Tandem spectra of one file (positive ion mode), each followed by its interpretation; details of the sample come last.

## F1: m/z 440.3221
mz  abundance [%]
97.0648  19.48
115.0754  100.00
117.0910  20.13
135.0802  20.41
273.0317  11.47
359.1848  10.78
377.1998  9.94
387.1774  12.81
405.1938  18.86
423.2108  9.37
C21H46NO8+; most likely C21H42O8 as [M+NH4]+. No structure assigned. Likely class: Organooxygen compounds. Estimated probability 0.91. Retention 7.3 min.
Assigned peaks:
  97.0648 C6H9O+
  115.0754 C6H11O2+
  117.0910 C6H13O2+

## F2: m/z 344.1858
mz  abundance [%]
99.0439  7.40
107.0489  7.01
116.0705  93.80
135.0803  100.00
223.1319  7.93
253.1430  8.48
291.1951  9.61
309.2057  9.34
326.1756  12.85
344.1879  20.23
Composition C20H26NO4+; not identified further. Estimated probability 1.00. Retention 7.3 min.
Assigned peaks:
  99.0439 C5H7O2+
  107.0489 C7H7O+
  116.0705 C5H10NO2+
  223.1319 C13H19O3+
  253.1430 C14H21O4+ (C6H5N lost)
  326.1756 C20H24NO3+ (H2O lost)
  344.1879 C20H26NO4+ precursor

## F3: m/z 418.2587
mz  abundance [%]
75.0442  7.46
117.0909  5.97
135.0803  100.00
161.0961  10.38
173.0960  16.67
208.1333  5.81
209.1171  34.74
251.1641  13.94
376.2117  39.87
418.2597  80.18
C24H36NO5+; most likely C24H35NO5 as [M+H]+. No structure assigned. Likely class: Benzene and substituted derivatives. Estimated probability 0.99. Retention 7.4 min.
Candidates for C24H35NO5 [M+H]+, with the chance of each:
  CC(C)OCC(O)COc1ccc(C(C)(C)c2ccc(OCC(O)CN)cc2)cc1 (in silico), p=0.14
  none of these, p=0.86
Assigned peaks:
  75.0442 C3H7O2+
  117.0909 C6H13O2+
  161.0961 C11H13O+
  173.0960 C12H13O+
  208.1333 C12H18NO2+
  209.1171 C12H17O3+
  251.1641 C15H23O3+
  376.2117 C21H30NO5+ (C3H6 lost)
  418.2597 C24H36NO5+ precursor

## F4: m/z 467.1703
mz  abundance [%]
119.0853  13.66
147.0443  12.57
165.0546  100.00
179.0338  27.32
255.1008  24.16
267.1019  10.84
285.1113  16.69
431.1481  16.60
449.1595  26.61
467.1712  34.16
Composition C26H27O8+; not identified further. Estimated probability 0.97. Retention 7.5 min.
Assigned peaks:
  119.0853 C9H11+
  147.0443 C9H7O2+
  165.0546 C9H9O3+
  179.0338 C9H7O4+
  255.1008 C16H15O3+
  267.1019 C17H15O3+
  285.1113 C17H17O4+
  431.1481 C26H23O6+ (2 H2O lost)
  449.1595 C26H25O7+ (H2O lost)
  467.1712 C26H27O8+ precursor

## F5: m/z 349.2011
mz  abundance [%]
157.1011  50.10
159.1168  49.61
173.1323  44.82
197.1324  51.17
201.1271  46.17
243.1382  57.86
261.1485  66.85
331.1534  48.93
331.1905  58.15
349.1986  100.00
Unknown. Retention 7.5 min.

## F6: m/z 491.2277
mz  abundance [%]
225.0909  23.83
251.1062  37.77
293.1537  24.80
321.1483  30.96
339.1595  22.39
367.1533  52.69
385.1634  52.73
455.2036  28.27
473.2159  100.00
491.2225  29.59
Composition C26H35O9+; not identified further. Estimated probability 0.96. Retention 7.5 min.
Assigned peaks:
  225.0909 C15H13O2+
  251.1062 C17H15O2+
  293.1537 C20H21O2+
  339.1595 C21H23O4+
  385.1634 C22H25O6+
  473.2159 C26H33O8+ (H2O lost)
  491.2225 C26H35O9+ precursor

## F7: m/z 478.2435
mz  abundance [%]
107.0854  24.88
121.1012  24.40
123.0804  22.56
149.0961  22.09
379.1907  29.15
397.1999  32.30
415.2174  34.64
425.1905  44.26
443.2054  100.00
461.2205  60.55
C25H36NO8+; most likely C25H32O8 as [M+NH4]+. No structure assigned. Estimated probability 0.94. Retention 7.6 min.
Assigned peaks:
  107.0854 C8H11+
  123.0804 C8H11O+
  149.0961 C10H13O+
  379.1907 C24H27O4+ (CH9NO4 lost)
  397.1999 C24H29O5+ (CH7NO3 lost)
  443.2054 C25H31O7+ (H2O + NH3 lost)

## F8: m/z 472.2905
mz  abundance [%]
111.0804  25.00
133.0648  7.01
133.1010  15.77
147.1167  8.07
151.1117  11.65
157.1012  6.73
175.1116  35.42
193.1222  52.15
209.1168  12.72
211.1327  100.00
C24H42NO8+; most likely C24H38O8 as [M+NH4]+. No structure assigned. Estimated probability 0.98. Retention 7.6 min.
Assigned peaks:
  111.0804 C7H11O+
  133.0648 C9H9O+
  147.1167 C11H15+
  151.1117 C10H15O+
  157.1012 C12H13+
  175.1116 C12H15O+
  193.1222 C12H17O2+
  209.1168 C12H17O3+
  211.1327 C12H19O3+

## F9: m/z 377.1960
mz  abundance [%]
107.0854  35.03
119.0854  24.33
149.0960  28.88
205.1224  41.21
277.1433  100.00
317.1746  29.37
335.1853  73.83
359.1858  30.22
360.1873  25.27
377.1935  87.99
Not annotated. Retention 7.7 min.

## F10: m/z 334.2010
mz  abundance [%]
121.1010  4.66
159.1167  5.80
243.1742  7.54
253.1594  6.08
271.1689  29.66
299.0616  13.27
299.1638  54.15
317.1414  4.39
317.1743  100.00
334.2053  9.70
C19H28NO4+; most likely C19H24O4 as [M+NH4]+. No structure assigned. Estimated probability 0.96. Retention 7.7 min.
Assigned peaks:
  159.1167 C12H15+
  243.1742 C17H23O+ (C2H5NO3 lost)
  253.1594 C18H21O+ (CH7NO3 lost)
  271.1689 C18H23O2+ (CH5NO2 lost)
  299.1638 C19H23O3+ (H2O + NH3 lost)
  317.1743 C19H25O4+ (NH3 lost)

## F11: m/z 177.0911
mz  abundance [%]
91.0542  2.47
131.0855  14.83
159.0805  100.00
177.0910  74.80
Composition C11H13O2+; not identified further. Estimated probability 1.00. Retention 7.9 min.
Assigned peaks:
  131.0855 C10H11+ (CH2O2 lost)
  159.0805 C11H11O+ (H2O lost)
  177.0910 C11H13O2+ precursor

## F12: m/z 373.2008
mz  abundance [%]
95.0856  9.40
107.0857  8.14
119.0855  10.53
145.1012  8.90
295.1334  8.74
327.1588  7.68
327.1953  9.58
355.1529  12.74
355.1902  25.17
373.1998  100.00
Composition C22H29O5+; not identified further. Estimated probability 1.00. Retention 8.0 min.
Assigned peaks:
  95.0856 C7H11+
  107.0857 C8H11+
  119.0855 C9H11+
  145.1012 C11H13+
  295.1334 C19H19O3+ (C3H10O2 lost)
  327.1588 C20H23O4+ (C2H6O lost)
  327.1953 C21H27O3+ (CH2O2 lost)
  355.1902 C22H27O4+ (H2O lost)
  373.1998 C22H29O5+ precursor

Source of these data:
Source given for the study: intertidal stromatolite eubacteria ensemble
Instrument: Q Exactive
Setting: stromatolite barrage pool
Method: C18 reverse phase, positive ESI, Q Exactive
Site: S4
Material: pool water (dissolved organic matter)
Title: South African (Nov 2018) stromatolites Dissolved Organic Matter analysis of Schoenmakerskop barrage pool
